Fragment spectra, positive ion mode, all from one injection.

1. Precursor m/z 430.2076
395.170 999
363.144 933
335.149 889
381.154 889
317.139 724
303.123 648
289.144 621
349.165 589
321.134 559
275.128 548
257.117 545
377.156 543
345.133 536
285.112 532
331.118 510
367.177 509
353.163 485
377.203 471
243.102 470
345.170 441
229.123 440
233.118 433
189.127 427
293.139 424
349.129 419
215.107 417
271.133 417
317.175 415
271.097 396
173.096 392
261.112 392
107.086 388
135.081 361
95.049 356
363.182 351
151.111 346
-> Likely formula C20H28O9 ([M+NH4]+, ion C20H32NO9+). tR 416 s.
Assigned peaks: 95.049 C6H7O+; 107.086 C8H11+; 135.081 C9H11O+; 151.111 C10H15O+; 173.096 C12H13O+; 189.127 C13H17O+; 215.107 C14H15O2+; 229.123 C15H17O2+; 233.118 C14H17O3+ (loss of C6H15NO6); 271.133 C17H19O3+ (loss of C3H13NO6); 285.112 C17H17O4+ (loss of C3H15NO5); 289.144 C17H21O4+ (loss of C3H11NO5); 293.139 C16H21O5+ (loss of C4H11NO4); 303.123 C17H19O5+ (loss of C3H13NO4); 317.139 C18H21O5+ (loss of C2H11NO4); 317.175 C19H25O4+ (loss of CH7NO5); 321.134 C17H21O6+ (loss of C3H11NO3); 331.118 C18H19O6+ (loss of C2H13NO3); 335.149 C18H23O6+ (loss of C2H9NO3); 345.133 C19H21O6+ (loss of CH11NO3); 349.129 C18H21O7+ (loss of C2H11NO2); 349.165 C19H25O6+ (loss of CH7NO3); 363.144 C19H23O7+ (loss of CH9NO2); 395.170 C20H27O8+ (loss of H2O + NH3)

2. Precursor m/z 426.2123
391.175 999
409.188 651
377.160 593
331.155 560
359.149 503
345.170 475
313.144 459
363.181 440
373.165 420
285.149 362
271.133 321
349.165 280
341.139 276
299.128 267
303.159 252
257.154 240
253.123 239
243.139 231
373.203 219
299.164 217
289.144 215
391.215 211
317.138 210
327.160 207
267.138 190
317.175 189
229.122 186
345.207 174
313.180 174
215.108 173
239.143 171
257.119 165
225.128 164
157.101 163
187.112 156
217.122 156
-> Likely formula C21H28O8 ([M+NH4]+, ion C21H32NO8+). tR 417 s.
Assigned peaks: 157.101 C12H13+; 187.112 C13H15O+; 215.108 C14H15O2+; 217.122 C14H17O2+; 225.128 C16H17O+; 229.122 C15H17O2+ (loss of C6H15NO6); 243.139 C16H19O2+ (loss of C5H13NO6); 257.154 C17H21O2+ (loss of C4H11NO6); 267.138 C18H19O2+ (loss of C3H13NO6); 285.149 C18H21O3+ (loss of C3H11NO5); 289.144 C17H21O4+ (loss of C4H11NO4); 299.128 C18H19O4+ (loss of C3H13NO4); 299.164 C19H23O3+ (loss of C2H9NO5); 303.159 C18H23O4+ (loss of C3H9NO4); 313.144 C19H21O4+ (loss of C2H11NO4); 313.180 C20H25O3+ (loss of CH7NO5); 317.138 C18H21O5+ (loss of C3H11NO3); 317.175 C19H25O4+ (loss of C2H7NO4); 327.160 C20H23O4+ (loss of CH9NO4); 331.155 C19H23O5+ (loss of C2H9NO3); 341.139 C20H21O5+ (loss of CH11NO3); 345.170 C20H25O5+ (loss of CH7NO3); 349.165 C19H25O6+ (loss of C2H7NO2); 359.149 C20H23O6+ (loss of CH9NO2); 363.181 C20H27O6+ (loss of CH5NO2); 373.165 C21H25O6+ (loss of 2 H2O + NH3); 377.160 C20H25O7+ (loss of CH7NO); 391.175 C21H27O7+ (loss of H2O + NH3)

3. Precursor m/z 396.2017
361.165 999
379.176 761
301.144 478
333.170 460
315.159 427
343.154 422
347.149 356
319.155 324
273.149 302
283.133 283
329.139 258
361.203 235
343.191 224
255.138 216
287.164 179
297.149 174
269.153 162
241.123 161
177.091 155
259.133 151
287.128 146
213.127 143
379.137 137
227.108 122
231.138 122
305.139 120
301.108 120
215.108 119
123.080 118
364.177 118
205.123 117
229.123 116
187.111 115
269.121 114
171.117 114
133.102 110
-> Likely formula C20H26O7 ([M+NH4]+, ion C20H30NO7+). tR 417 s.
Assigned peaks: 123.080 C8H11O+; 133.102 C10H13+; 171.117 C13H15+; 177.091 C11H13O2+; 187.111 C13H15O+; 205.123 C13H17O2+ (loss of C7H13NO5); 215.108 C14H15O2+ (loss of C6H15NO5); 229.123 C15H17O2+ (loss of C5H13NO5); 231.138 C15H19O2+ (loss of C5H11NO5); 255.138 C17H19O2+ (loss of C3H11NO5); 259.133 C16H19O3+ (loss of C4H11NO4); 273.149 C17H21O3+ (loss of C3H9NO4); 283.133 C18H19O3+ (loss of C2H11NO4); 287.128 C17H19O4+ (loss of C3H11NO3); 287.164 C18H23O3+ (loss of C2H7NO4); 297.149 C19H21O3+ (loss of CH9NO4); 301.108 C17H17O5+ (loss of C3H13NO2); 301.144 C18H21O4+ (loss of C2H9NO3); 305.139 C17H21O5+ (loss of C3H9NO2); 315.159 C19H23O4+ (loss of CH7NO3); 319.155 C18H23O5+ (loss of C2H7NO2); 329.139 C19H21O5+ (loss of CH9NO2); 333.170 C19H25O5+ (loss of CH5NO2); 343.154 C20H23O5+ (loss of 2 H2O + NH3); 347.149 C19H23O6+ (loss of CH7NO); 361.165 C20H25O6+ (loss of H2O + NH3); 364.177 C19H26NO6+ (loss of CH4O); 379.176 C20H27O7+ (loss of NH3)

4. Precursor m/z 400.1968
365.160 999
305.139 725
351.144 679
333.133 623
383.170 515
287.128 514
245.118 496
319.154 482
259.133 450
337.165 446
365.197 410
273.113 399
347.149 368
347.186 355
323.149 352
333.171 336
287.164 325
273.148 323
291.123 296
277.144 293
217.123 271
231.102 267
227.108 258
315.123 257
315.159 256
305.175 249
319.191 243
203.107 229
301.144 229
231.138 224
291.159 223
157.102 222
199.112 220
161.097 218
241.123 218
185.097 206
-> Likely formula C19H26O8 ([M+NH4]+, ion C19H30NO8+). tR 418 s.
Assigned peaks: 157.102 C12H13+; 161.097 C11H13O+; 185.097 C13H13O+; 199.112 C14H15O+; 203.107 C13H15O2+ (loss of C6H15NO6); 217.123 C14H17O2+ (loss of C5H13NO6); 231.138 C15H19O2+ (loss of C4H11NO6); 241.123 C16H17O2+ (loss of C3H13NO6); 259.133 C16H19O3+ (loss of C3H11NO5); 273.113 C16H17O4+ (loss of C3H13NO4); 273.148 C17H21O3+ (loss of C2H9NO5); 277.144 C16H21O4+ (loss of C3H9NO4); 287.128 C17H19O4+ (loss of C2H11NO4); 287.164 C18H23O3+ (loss of CH7NO5); 291.123 C16H19O5+ (loss of C3H11NO3); 291.159 C17H23O4+ (loss of C2H7NO4); 301.144 C18H21O4+ (loss of CH9NO4); 305.139 C17H21O5+ (loss of C2H9NO3); 305.175 C18H25O4+ (loss of CH5NO4); 315.123 C18H19O5+ (loss of CH11NO3); 319.154 C18H23O5+ (loss of CH7NO3); 323.149 C17H23O6+ (loss of C2H7NO2); 333.133 C18H21O6+ (loss of CH9NO2); 337.165 C18H25O6+ (loss of CH5NO2); 347.149 C19H23O6+ (loss of 2 H2O + NH3); 351.144 C18H23O7+ (loss of CH7NO); 365.160 C19H25O7+ (loss of H2O + NH3); 383.170 C19H27O8+ (loss of NH3)

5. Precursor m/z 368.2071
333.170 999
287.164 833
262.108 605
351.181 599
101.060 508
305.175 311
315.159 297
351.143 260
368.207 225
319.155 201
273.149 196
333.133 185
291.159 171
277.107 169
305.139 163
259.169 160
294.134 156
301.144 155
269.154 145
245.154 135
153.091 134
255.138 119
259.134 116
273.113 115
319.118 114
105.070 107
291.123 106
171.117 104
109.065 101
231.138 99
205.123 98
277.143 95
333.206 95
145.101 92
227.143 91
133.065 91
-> Likely formula C19H26O6 ([M+NH4]+, ion C19H30NO6+). tR 418 s.
Assigned peaks: 101.060 C5H9O2+; 105.070 C8H9+; 109.065 C7H9O+; 133.065 C9H9O+; 145.101 C11H13+; 153.091 C9H13O2+; 171.117 C13H15+ (loss of C6H15NO6); 205.123 C13H17O2+ (loss of C6H13NO4); 227.143 C16H19O+ (loss of C3H11NO5); 231.138 C15H19O2+ (loss of C4H11NO4); 245.154 C16H21O2+ (loss of C3H9NO4); 255.138 C17H19O2+ (loss of C2H11NO4); 259.134 C16H19O3+ (loss of C3H11NO3); 259.169 C17H23O2+ (loss of C2H7NO4); 269.154 C18H21O2+ (loss of CH9NO4); 273.113 C16H17O4+ (loss of C3H13NO2); 273.149 C17H21O3+ (loss of C2H9NO3); 277.143 C16H21O4+ (loss of C3H9NO2); 287.164 C18H23O3+ (loss of CH7NO3); 291.123 C16H19O5+ (loss of C3H11NO); 291.159 C17H23O4+ (loss of C2H7NO2); 294.134 C15H20NO5+ (loss of C4H10O); 301.144 C18H21O4+ (loss of CH9NO2); 305.139 C17H21O5+ (loss of C2H9NO); 305.175 C18H25O4+ (loss of CH5NO2); 315.159 C19H23O4+ (loss of 2 H2O + NH3); 319.155 C18H23O5+ (loss of CH7NO); 333.170 C19H25O5+ (loss of H2O + NH3); 351.181 C19H27O6+ (loss of NH3); 368.207 C19H30NO6+ (precursor)

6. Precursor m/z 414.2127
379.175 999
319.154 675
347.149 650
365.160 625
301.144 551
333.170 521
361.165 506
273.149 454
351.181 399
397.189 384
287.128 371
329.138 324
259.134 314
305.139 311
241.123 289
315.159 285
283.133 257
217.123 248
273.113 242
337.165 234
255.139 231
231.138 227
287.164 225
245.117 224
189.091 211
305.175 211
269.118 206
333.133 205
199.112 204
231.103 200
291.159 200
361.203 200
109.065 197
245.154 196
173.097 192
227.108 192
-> Likely formula C20H28O8 ([M+NH4]+, ion C20H32NO8+). tR 419 s.
Assigned peaks: 109.065 C7H9O+; 173.097 C12H13O+; 189.091 C12H13O2+; 199.112 C14H15O+; 217.123 C14H17O2+ (loss of C6H15NO6); 231.138 C15H19O2+ (loss of C5H13NO6); 245.154 C16H21O2+ (loss of C4H11NO6); 255.139 C17H19O2+ (loss of C3H13NO6); 269.118 C17H17O3+ (loss of C3H15NO5); 273.149 C17H21O3+ (loss of C3H11NO5); 283.133 C18H19O3+ (loss of C2H13NO5); 287.128 C17H19O4+ (loss of C3H13NO4); 287.164 C18H23O3+ (loss of C2H9NO5); 291.159 C17H23O4+ (loss of C3H9NO4); 301.144 C18H21O4+ (loss of C2H11NO4); 305.139 C17H21O5+ (loss of C3H11NO3); 305.175 C18H25O4+ (loss of C2H7NO4); 315.159 C19H23O4+ (loss of CH9NO4); 319.154 C18H23O5+ (loss of C2H9NO3); 329.138 C19H21O5+ (loss of CH11NO3); 333.133 C18H21O6+ (loss of C2H11NO2); 333.170 C19H25O5+ (loss of CH7NO3); 337.165 C18H25O6+ (loss of C2H7NO2); 347.149 C19H23O6+ (loss of CH9NO2); 351.181 C19H27O6+ (loss of CH5NO2); 361.165 C20H25O6+ (loss of 2 H2O + NH3); 365.160 C19H25O7+ (loss of CH7NO); 379.175 C20H27O7+ (loss of H2O + NH3)

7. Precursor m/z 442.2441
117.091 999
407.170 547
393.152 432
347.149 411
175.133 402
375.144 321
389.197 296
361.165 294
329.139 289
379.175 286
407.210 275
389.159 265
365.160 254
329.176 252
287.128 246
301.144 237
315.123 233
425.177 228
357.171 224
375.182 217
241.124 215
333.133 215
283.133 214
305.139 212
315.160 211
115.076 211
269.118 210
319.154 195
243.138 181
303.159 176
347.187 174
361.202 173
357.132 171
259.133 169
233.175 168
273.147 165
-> Likely formula C22H32O8 ([M+NH4]+, ion C22H36NO8+). tR 419 s.
Assigned peaks: 115.076 C6H11O2+; 117.091 C6H13O2+; 175.133 C9H19O3+; 233.175 C12H25O4+; 243.138 C16H19O2+ (loss of C6H17NO6); 315.160 C19H23O4+ (loss of C3H13NO4); 329.139 C19H21O5+ (loss of C3H15NO3); 329.176 C20H25O4+ (loss of C2H11NO4); 347.149 C19H23O6+ (loss of C3H13NO2); 347.187 C20H27O5+ (loss of C2H9NO3); 357.171 C21H25O5+ (loss of CH11NO3); 361.165 C20H25O6+ (loss of C2H11NO2); 361.202 C21H29O5+ (loss of CH7NO3); 365.160 C19H25O7+ (loss of C3H11NO); 379.175 C20H27O7+ (loss of C2H9NO); 389.197 C22H29O6+ (loss of 2 H2O + NH3)

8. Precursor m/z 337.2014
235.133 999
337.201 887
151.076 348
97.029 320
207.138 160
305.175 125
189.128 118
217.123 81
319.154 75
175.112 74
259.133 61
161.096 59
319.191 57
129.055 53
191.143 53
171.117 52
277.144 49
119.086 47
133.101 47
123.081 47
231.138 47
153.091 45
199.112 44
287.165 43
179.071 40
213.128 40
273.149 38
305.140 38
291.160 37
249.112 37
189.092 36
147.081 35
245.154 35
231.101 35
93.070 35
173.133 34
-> The ion is C19H29O5+. tR 419 s.
Assigned peaks: 97.029 C5H5O2+; 119.086 C9H11+; 123.081 C8H11O+; 129.055 C6H9O3+; 133.101 C10H13+; 151.076 C9H11O2+ (loss of C10H18O3); 153.091 C9H13O2+ (loss of C10H16O3); 161.096 C11H13O+ (loss of C8H16O4); 171.117 C13H15+ (loss of C6H14O5); 175.112 C12H15O+ (loss of C7H14O4); 179.071 C10H11O3+ (loss of C9H18O2); 189.128 C13H17O+ (loss of C6H12O4); 191.143 C13H19O+ (loss of C6H10O4); 207.138 C13H19O2+ (loss of C6H10O3); 217.123 C14H17O2+ (loss of C5H12O3); 231.138 C15H19O2+ (loss of C4H10O3); 235.133 C14H19O3+ (loss of C5H10O2); 259.133 C16H19O3+ (loss of C3H10O2); 277.144 C16H21O4+ (loss of C3H8O); 287.165 C18H23O3+ (loss of CH6O2); 305.175 C18H25O4+ (loss of CH4O); 319.191 C19H27O4+ (loss of H2O); 337.201 C19H29O5+ (precursor)

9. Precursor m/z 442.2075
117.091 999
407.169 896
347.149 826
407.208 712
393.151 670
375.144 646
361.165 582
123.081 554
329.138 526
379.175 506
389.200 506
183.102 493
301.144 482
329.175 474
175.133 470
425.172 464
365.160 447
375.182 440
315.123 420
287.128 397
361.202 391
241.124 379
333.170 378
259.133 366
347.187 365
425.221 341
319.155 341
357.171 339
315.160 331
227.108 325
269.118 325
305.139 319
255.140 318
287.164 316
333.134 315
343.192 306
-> Likely formula C21H28O9 ([M+NH4]+, ion C21H32NO9+). tR 420 s.
Assigned peaks: 117.091 C6H13O2+; 123.081 C8H11O+; 175.133 C9H19O3+; 183.102 C10H15O3+; 259.133 C16H19O3+ (loss of C5H13NO6); 287.164 C18H23O3+ (loss of C3H9NO6); 301.144 C18H21O4+ (loss of C3H11NO5); 305.139 C17H21O5+ (loss of C4H11NO4); 315.123 C18H19O5+ (loss of C3H13NO4); 315.160 C19H23O4+ (loss of C2H9NO5); 319.155 C18H23O5+ (loss of C3H9NO4); 329.138 C19H21O5+ (loss of C2H11NO4); 329.175 C20H25O4+ (loss of CH7NO5); 333.134 C18H21O6+ (loss of C3H11NO3); 333.170 C19H25O5+ (loss of C2H7NO4); 347.149 C19H23O6+ (loss of C2H9NO3); 347.187 C20H27O5+ (loss of CH5NO4); 361.165 C20H25O6+ (loss of CH7NO3); 365.160 C19H25O7+ (loss of C2H7NO2); 375.144 C20H23O7+ (loss of CH9NO2); 379.175 C20H27O7+ (loss of CH5NO2); 407.169 C21H27O8+ (loss of H2O + NH3)

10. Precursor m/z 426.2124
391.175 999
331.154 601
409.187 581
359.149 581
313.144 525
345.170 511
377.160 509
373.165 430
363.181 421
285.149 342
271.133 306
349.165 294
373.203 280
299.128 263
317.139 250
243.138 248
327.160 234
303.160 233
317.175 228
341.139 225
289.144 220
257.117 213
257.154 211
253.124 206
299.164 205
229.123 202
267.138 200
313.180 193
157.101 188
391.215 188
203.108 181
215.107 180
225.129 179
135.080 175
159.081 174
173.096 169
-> Likely formula C21H28O8 ([M+NH4]+, ion C21H32NO8+). tR 422 s.
Assigned peaks: 135.080 C9H11O+; 157.101 C12H13+; 159.081 C11H11O+; 173.096 C12H13O+; 203.108 C13H15O2+; 215.107 C14H15O2+; 229.123 C15H17O2+ (loss of C6H15NO6); 243.138 C16H19O2+ (loss of C5H13NO6); 257.154 C17H21O2+ (loss of C4H11NO6); 267.138 C18H19O2+ (loss of C3H13NO6); 285.149 C18H21O3+ (loss of C3H11NO5); 289.144 C17H21O4+ (loss of C4H11NO4); 299.128 C18H19O4+ (loss of C3H13NO4); 299.164 C19H23O3+ (loss of C2H9NO5); 303.160 C18H23O4+ (loss of C3H9NO4); 313.144 C19H21O4+ (loss of C2H11NO4); 313.180 C20H25O3+ (loss of CH7NO5); 317.139 C18H21O5+ (loss of C3H11NO3); 317.175 C19H25O4+ (loss of C2H7NO4); 327.160 C20H23O4+ (loss of CH9NO4); 331.154 C19H23O5+ (loss of C2H9NO3); 341.139 C20H21O5+ (loss of CH11NO3); 345.170 C20H25O5+ (loss of CH7NO3); 349.165 C19H25O6+ (loss of C2H7NO2); 359.149 C20H23O6+ (loss of CH9NO2); 363.181 C20H27O6+ (loss of CH5NO2); 373.165 C21H25O6+ (loss of 2 H2O + NH3); 377.160 C20H25O7+ (loss of CH7NO); 391.175 C21H27O7+ (loss of H2O + NH3); 409.187 C21H29O8+ (loss of NH3)

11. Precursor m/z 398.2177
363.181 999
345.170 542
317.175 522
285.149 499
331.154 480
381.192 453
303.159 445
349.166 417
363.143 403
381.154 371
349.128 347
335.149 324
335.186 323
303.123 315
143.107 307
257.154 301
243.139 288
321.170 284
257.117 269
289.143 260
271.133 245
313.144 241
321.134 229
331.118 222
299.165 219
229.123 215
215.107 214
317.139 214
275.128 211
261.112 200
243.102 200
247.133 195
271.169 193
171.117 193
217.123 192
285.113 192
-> Likely formula C20H28O7 ([M+NH4]+, ion C20H32NO7+). tR 423 s.
Assigned peaks: 143.107 C8H15O2+; 171.117 C13H15+; 215.107 C14H15O2+ (loss of C6H17NO5); 217.123 C14H17O2+ (loss of C6H15NO5); 247.133 C15H19O3+ (loss of C5H13NO4); 257.154 C17H21O2+ (loss of C3H11NO5); 271.133 C17H19O3+ (loss of C3H13NO4); 271.169 C18H23O2+ (loss of C2H9NO5); 285.113 C17H17O4+ (loss of C3H15NO3); 285.149 C18H21O3+ (loss of C2H11NO4); 289.143 C17H21O4+ (loss of C3H11NO3); 299.165 C19H23O3+ (loss of CH9NO4); 303.123 C17H19O5+ (loss of C3H13NO2); 303.159 C18H23O4+ (loss of C2H9NO3); 313.144 C19H21O4+ (loss of CH11NO3); 317.139 C18H21O5+ (loss of C2H11NO2); 317.175 C19H25O4+ (loss of CH7NO3); 321.134 C17H21O6+ (loss of C3H11NO); 321.170 C18H25O5+ (loss of C2H7NO2); 331.154 C19H23O5+ (loss of CH9NO2); 335.149 C18H23O6+ (loss of C2H9NO); 335.186 C19H27O5+ (loss of CH5NO2); 345.170 C20H25O5+ (loss of 2 H2O + NH3); 349.166 C19H25O6+ (loss of CH7NO); 363.181 C20H27O6+ (loss of H2O + NH3); 381.192 C20H29O7+ (loss of NH3)

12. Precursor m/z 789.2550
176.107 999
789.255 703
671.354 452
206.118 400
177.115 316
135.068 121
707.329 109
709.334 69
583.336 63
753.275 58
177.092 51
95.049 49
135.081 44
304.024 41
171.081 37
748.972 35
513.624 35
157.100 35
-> Unknown. tR 423 s.

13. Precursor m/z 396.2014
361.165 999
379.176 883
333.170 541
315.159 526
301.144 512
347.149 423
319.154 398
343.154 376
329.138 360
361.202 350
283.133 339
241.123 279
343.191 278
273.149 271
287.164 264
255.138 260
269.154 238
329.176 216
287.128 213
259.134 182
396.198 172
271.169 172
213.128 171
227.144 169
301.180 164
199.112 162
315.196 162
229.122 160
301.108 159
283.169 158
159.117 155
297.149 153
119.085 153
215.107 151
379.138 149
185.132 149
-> Likely formula C20H26O7 ([M+NH4]+, ion C20H30NO7+). tR 423 s.
Assigned peaks: 119.085 C9H11+; 159.117 C12H15+; 185.132 C14H17+; 199.112 C14H15O+ (loss of C6H15NO6); 213.128 C15H17O+ (loss of C5H13NO6); 215.107 C14H15O2+ (loss of C6H15NO5); 227.144 C16H19O+ (loss of C4H11NO6); 229.122 C15H17O2+ (loss of C5H13NO5); 255.138 C17H19O2+ (loss of C3H11NO5); 259.134 C16H19O3+ (loss of C4H11NO4); 269.154 C18H21O2+ (loss of C2H9NO5); 271.169 C18H23O2+ (loss of C2H7NO5); 273.149 C17H21O3+ (loss of C3H9NO4); 283.133 C18H19O3+ (loss of C2H11NO4); 283.169 C19H23O2+ (loss of CH7NO5); 287.128 C17H19O4+ (loss of C3H11NO3); 287.164 C18H23O3+ (loss of C2H7NO4); 297.149 C19H21O3+ (loss of CH9NO4); 301.108 C17H17O5+ (loss of C3H13NO2); 301.144 C18H21O4+ (loss of C2H9NO3); 301.180 C19H25O3+ (loss of CH5NO4); 315.159 C19H23O4+ (loss of CH7NO3); 319.154 C18H23O5+ (loss of C2H7NO2); 329.138 C19H21O5+ (loss of CH9NO2); 333.170 C19H25O5+ (loss of CH5NO2); 343.154 C20H23O5+ (loss of 2 H2O + NH3); 347.149 C19H23O6+ (loss of CH7NO); 361.165 C20H25O6+ (loss of H2O + NH3); 379.176 C20H27O7+ (loss of NH3); 396.198 C20H30NO7+ (precursor)

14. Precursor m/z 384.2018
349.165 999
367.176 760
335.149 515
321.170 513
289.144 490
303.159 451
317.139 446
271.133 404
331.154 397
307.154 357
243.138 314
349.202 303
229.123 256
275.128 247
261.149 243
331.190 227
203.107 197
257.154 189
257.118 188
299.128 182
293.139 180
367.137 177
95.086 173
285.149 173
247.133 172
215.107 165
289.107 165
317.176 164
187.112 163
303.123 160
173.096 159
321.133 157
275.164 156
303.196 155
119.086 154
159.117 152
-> Likely formula C19H26O7 ([M+NH4]+, ion C19H30NO7+). tR 424 s.
Assigned peaks: 95.086 C7H11+; 119.086 C9H11+; 159.117 C12H15+; 173.096 C12H13O+; 187.112 C13H15O+ (loss of C6H15NO6); 203.107 C13H15O2+ (loss of C6H15NO5); 243.138 C16H19O2+ (loss of C3H11NO5); 247.133 C15H19O3+ (loss of C4H11NO4); 257.118 C16H17O3+ (loss of C3H13NO4); 257.154 C17H21O2+ (loss of C2H9NO5); 261.149 C16H21O3+ (loss of C3H9NO4); 271.133 C17H19O3+ (loss of C2H11NO4); 275.128 C16H19O4+ (loss of C3H11NO3); 275.164 C17H23O3+ (loss of C2H7NO4); 285.149 C18H21O3+ (loss of CH9NO4); 289.107 C16H17O5+ (loss of C3H13NO2); 289.144 C17H21O4+ (loss of C2H9NO3); 293.139 C16H21O5+ (loss of C3H9NO2); 299.128 C18H19O4+ (loss of CH11NO3); 303.123 C17H19O5+ (loss of C2H11NO2); 303.159 C18H23O4+ (loss of CH7NO3); 307.154 C17H23O5+ (loss of C2H7NO2); 317.139 C18H21O5+ (loss of CH9NO2); 321.133 C17H21O6+ (loss of C2H9NO); 321.170 C18H25O5+ (loss of CH5NO2); 331.154 C19H23O5+ (loss of 2 H2O + NH3); 335.149 C18H23O6+ (loss of CH7NO); 349.165 C19H25O6+ (loss of H2O + NH3); 367.176 C19H27O7+ (loss of NH3)

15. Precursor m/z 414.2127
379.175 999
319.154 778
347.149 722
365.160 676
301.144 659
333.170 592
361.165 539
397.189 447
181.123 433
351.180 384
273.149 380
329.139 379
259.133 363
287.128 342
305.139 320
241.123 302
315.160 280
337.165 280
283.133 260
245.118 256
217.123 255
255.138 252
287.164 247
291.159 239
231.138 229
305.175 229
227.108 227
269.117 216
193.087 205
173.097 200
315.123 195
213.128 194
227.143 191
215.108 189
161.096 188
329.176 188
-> Likely formula C20H28O8 ([M+NH4]+, ion C20H32NO8+). tR 425 s.
Assigned peaks: 161.096 C11H13O+; 173.097 C12H13O+; 181.123 C11H17O2+; 193.087 C11H13O3+; 213.128 C15H17O+; 215.108 C14H15O2+ (loss of C6H17NO6); 217.123 C14H17O2+ (loss of C6H15NO6); 227.143 C16H19O+ (loss of C4H13NO7); 231.138 C15H19O2+ (loss of C5H13NO6); 255.138 C17H19O2+ (loss of C3H13NO6); 269.117 C17H17O3+ (loss of C3H15NO5); 273.149 C17H21O3+ (loss of C3H11NO5); 283.133 C18H19O3+ (loss of C2H13NO5); 287.128 C17H19O4+ (loss of C3H13NO4); 287.164 C18H23O3+ (loss of C2H9NO5); 291.159 C17H23O4+ (loss of C3H9NO4); 301.144 C18H21O4+ (loss of C2H11NO4); 305.139 C17H21O5+ (loss of C3H11NO3); 305.175 C18H25O4+ (loss of C2H7NO4); 315.123 C18H19O5+ (loss of C2H13NO3); 315.160 C19H23O4+ (loss of CH9NO4); 319.154 C18H23O5+ (loss of C2H9NO3); 329.139 C19H21O5+ (loss of CH11NO3); 333.170 C19H25O5+ (loss of CH7NO3); 337.165 C18H25O6+ (loss of C2H7NO2); 347.149 C19H23O6+ (loss of CH9NO2); 351.180 C19H27O6+ (loss of CH5NO2); 361.165 C20H25O6+ (loss of 2 H2O + NH3); 365.160 C19H25O7+ (loss of CH7NO); 379.175 C20H27O7+ (loss of H2O + NH3)

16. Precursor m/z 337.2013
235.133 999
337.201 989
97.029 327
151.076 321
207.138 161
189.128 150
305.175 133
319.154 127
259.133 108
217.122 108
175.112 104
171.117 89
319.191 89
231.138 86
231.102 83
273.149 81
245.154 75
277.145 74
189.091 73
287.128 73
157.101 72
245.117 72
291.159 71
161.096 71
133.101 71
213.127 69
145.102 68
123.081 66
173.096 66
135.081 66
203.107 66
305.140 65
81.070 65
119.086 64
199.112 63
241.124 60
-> Likely formula C19H28O5 ([M+H]+, ion C19H29O5+). tR 425 s.
Assigned peaks: 81.070 C6H9+; 97.029 C5H5O2+; 119.086 C9H11+; 123.081 C8H11O+; 133.101 C10H13+; 135.081 C9H11O+; 145.102 C11H13+ (loss of C8H16O5); 151.076 C9H11O2+ (loss of C10H18O3); 157.101 C12H13+ (loss of C7H16O5); 161.096 C11H13O+ (loss of C8H16O4); 171.117 C13H15+ (loss of C6H14O5); 173.096 C12H13O+ (loss of C7H16O4); 175.112 C12H15O+ (loss of C7H14O4); 189.091 C12H13O2+ (loss of C7H16O3); 189.128 C13H17O+ (loss of C6H12O4); 203.107 C13H15O2+ (loss of C6H14O3); 207.138 C13H19O2+ (loss of C6H10O3); 217.122 C14H17O2+ (loss of C5H12O3); 231.138 C15H19O2+ (loss of C4H10O3); 235.133 C14H19O3+ (loss of C5H10O2); 241.124 C16H17O2+ (loss of C3H12O3); 245.154 C16H21O2+ (loss of C3H8O3); 259.133 C16H19O3+ (loss of C3H10O2); 273.149 C17H21O3+ (loss of C2H8O2); 291.159 C17H23O4+ (loss of C2H6O); 305.175 C18H25O4+ (loss of CH4O); 319.191 C19H27O4+ (loss of H2O); 337.201 C19H29O5+ (precursor)

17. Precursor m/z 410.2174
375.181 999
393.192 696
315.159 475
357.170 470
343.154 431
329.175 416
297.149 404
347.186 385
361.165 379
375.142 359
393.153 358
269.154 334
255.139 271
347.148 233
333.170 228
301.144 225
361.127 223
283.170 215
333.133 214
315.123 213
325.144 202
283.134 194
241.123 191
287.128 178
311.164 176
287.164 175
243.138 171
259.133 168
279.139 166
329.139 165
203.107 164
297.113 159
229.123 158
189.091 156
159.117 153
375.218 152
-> Likely formula C21H28O7 ([M+NH4]+, ion C21H32NO7+). tR 427 s.
Assigned peaks: 159.117 C12H15+; 189.091 C12H13O2+; 203.107 C13H15O2+; 229.123 C15H17O2+ (loss of C6H15NO5); 243.138 C16H19O2+ (loss of C5H13NO5); 259.133 C16H19O3+ (loss of C5H13NO4); 269.154 C18H21O2+ (loss of C3H11NO5); 283.134 C18H19O3+ (loss of C3H13NO4); 283.170 C19H23O2+ (loss of C2H9NO5); 287.164 C18H23O3+ (loss of C3H9NO4); 297.113 C18H17O4+ (loss of C3H15NO3); 297.149 C19H21O3+ (loss of C2H11NO4); 301.144 C18H21O4+ (loss of C3H11NO3); 311.164 C20H23O3+ (loss of CH9NO4); 315.123 C18H19O5+ (loss of C3H13NO2); 315.159 C19H23O4+ (loss of C2H9NO3); 325.144 C20H21O4+ (loss of CH11NO3); 329.139 C19H21O5+ (loss of C2H11NO2); 329.175 C20H25O4+ (loss of CH7NO3); 333.133 C18H21O6+ (loss of C3H11NO); 333.170 C19H25O5+ (loss of C2H7NO2); 343.154 C20H23O5+ (loss of CH9NO2); 347.148 C19H23O6+ (loss of C2H9NO); 347.186 C20H27O5+ (loss of CH5NO2); 357.170 C21H25O5+ (loss of 2 H2O + NH3); 361.165 C20H25O6+ (loss of CH7NO); 375.181 C21H27O6+ (loss of H2O + NH3); 393.192 C21H29O7+ (loss of NH3)

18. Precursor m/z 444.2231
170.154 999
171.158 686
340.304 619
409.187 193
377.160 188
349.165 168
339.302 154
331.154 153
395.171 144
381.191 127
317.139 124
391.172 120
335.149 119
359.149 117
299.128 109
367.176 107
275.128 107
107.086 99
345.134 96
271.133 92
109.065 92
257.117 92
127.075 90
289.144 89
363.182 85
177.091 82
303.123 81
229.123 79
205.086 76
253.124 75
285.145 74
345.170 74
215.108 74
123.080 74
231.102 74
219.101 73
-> The ion is C21H34NO9+. tR 427 s.
Assigned peaks: 107.086 C8H11+; 109.065 C7H9O+; 123.080 C8H11O+; 127.075 C7H11O2+; 170.154 C10H20NO+; 177.091 C11H13O2+; 205.086 C12H13O3+; 215.108 C14H15O2+; 219.101 C13H15O3+; 229.123 C15H17O2+; 231.102 C14H15O3+; 299.128 C18H19O4+ (loss of C3H15NO5); 317.139 C18H21O5+ (loss of C3H13NO4); 331.154 C19H23O5+ (loss of C2H11NO4); 335.149 C18H23O6+ (loss of C3H11NO3); 345.134 C19H21O6+ (loss of C2H13NO3); 345.170 C20H25O5+ (loss of CH9NO4); 349.165 C19H25O6+ (loss of C2H9NO3); 359.149 C20H23O6+ (loss of CH11NO3); 367.176 C19H27O7+ (loss of C2H7NO2); 377.160 C20H25O7+ (loss of CH9NO2); 381.191 C20H29O7+ (loss of CH5NO2); 395.171 C20H27O8+ (loss of CH7NO); 409.187 C21H29O8+ (loss of H2O + NH3)

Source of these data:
Source given for the study: Ocean Environmental Samples
Acquired on: Q Exactive
Run details: method: Q Exactive LC-MS
Data set: 220420 PlumesBlooms EnvMetabOrbi
